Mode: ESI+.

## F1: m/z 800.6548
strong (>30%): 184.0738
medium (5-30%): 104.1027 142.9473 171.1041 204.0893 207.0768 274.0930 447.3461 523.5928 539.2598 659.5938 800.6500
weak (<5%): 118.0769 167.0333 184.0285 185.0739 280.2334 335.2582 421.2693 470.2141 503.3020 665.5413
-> ether phosphatidylcholine; PC O-38:2; C46H90NO7P; [M+H]+. Sum composition; the individual chains are not resolved. It comes off at 502 s.
Fragment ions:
167.0333 = C8H7O4+
184.0738 = C5H15NO4P+
207.0768 = C8H16O4P+
335.2582 = C21H35O3+
421.2693 = C21H42O6P+
659.5938 = C43H79O4+
800.6500 = C46H91NO7P+ (precursor)

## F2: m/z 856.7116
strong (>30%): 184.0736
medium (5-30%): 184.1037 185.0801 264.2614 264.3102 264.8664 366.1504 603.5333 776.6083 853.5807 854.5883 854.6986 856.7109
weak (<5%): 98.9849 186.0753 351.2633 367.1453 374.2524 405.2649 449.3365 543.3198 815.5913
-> Level 3: PC O-42:2 | C50H98NO7P | [M+H]+. Only the total of carbons and double bonds is known. It comes off at 496 s.
Fragment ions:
98.9849 = H4O4P+
184.0736 = C5H15NO4P+
185.0801 = C9H13O4+
351.2633 = C18H40O4P+
449.3365 = C24H50O5P+
603.5333 = C39H71O4+
856.7109 = C50H99NO7P+ (precursor)

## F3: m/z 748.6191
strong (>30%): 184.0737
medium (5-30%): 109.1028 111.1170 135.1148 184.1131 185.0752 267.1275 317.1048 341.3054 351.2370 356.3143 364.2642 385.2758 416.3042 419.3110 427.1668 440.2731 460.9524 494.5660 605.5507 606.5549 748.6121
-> ether phosphatidylcholine; PC O-34:0; C42H86NO7P; [M+H]+. Sum composition; the individual chains are not resolved. It comes off at 502 s.
Fragment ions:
111.1170 = C8H15+
184.0737 = C5H15NO4P+
184.1131 = C13H14N+
341.3054 = C21H41O3+
356.3143 = C21H42NO3+
494.5660 = C34H72N+
605.5507 = C39H73O4+
606.5549 = C35H77NO4P+
748.6121 = C42H87NO7P+ (precursor)

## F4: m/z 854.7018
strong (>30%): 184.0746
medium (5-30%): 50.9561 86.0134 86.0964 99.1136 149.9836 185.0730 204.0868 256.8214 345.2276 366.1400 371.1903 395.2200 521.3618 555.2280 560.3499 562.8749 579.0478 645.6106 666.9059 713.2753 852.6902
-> Lipid: PC O-42:3 (C50H96NO7P, [M+H]+). It comes off at 465 s.
Fragment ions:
86.0964 = C5H12N+
184.0746 = C12H10NO+
521.3618 = C27H54O7P+

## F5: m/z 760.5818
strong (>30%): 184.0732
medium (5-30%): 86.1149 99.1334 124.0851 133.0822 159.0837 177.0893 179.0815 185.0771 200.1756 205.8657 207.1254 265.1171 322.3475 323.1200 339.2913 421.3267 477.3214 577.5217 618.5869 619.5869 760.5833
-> Lipid: PC 34:1 (C42H82NO8P, [M+H]+). Sum composition; the individual chains are not resolved. It comes off at 605 s.
Fragment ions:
184.0732 = C5H15NO4P+
322.3475 = C22H44N+
760.5833 = C42H83NO8P+ (precursor)

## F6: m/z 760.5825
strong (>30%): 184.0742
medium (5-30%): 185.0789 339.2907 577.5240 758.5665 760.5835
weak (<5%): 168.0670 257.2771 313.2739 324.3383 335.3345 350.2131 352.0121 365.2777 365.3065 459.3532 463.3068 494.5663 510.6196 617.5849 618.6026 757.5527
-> Fragments are those of a phosphatidylcholine. Mass fits PC 34:1, C42H82NO8P, as [M+H]+. Sum composition; the individual chains are not resolved. It comes off at 534 s.
Fragment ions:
313.2739 = C19H37O3+
339.2907 = C21H39O3+
365.3065 = C23H41O3+
617.5849 = C41H77O3+
760.5835 = C42H83NO8P+ (precursor)

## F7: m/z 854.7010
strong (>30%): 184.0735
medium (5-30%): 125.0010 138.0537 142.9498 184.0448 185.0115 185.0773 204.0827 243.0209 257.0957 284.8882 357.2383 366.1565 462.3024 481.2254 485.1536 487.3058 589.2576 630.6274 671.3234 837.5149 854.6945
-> Level 3: PC O-42:3 | C50H96NO7P | [M+H]+. Sum composition; the individual chains are not resolved. It comes off at 485 s.
Fragment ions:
184.0735 = C5H15NO4P+
357.2383 = C16H38O6P+
854.6945 = C50H97NO7P+ (precursor)

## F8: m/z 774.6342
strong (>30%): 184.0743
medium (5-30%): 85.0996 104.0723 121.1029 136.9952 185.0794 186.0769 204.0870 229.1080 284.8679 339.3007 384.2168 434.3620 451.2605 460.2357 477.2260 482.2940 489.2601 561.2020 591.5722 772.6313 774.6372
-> Level 3: PC O-36:1 | C44H88NO7P | [M+H]+. Only the total of carbons and double bonds is known. It comes off at 472 s.
Fragment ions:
591.5722 = C39H75O3+

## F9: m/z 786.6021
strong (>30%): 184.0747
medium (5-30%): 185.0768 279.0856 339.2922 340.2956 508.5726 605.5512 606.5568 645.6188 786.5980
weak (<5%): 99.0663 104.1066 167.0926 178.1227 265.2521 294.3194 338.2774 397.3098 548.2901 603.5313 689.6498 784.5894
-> PC 36:2, C44H84NO8P, [M+H]+; phosphatidylcholine by its class-specific fragments. It comes off at 562 s.
Fragment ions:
178.1227 = C11H16NO+
184.0747 = C12H10NO+
339.2922 = C24H37N+•
603.5313 = C39H71O4+
605.5512 = C39H73O4+
645.6188 = C43H81O3+
786.5980 = C44H85NO8P+ (precursor)

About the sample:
Mass spectrometer: maXis
Run type: blank
Data set: WinCF pH Experiments
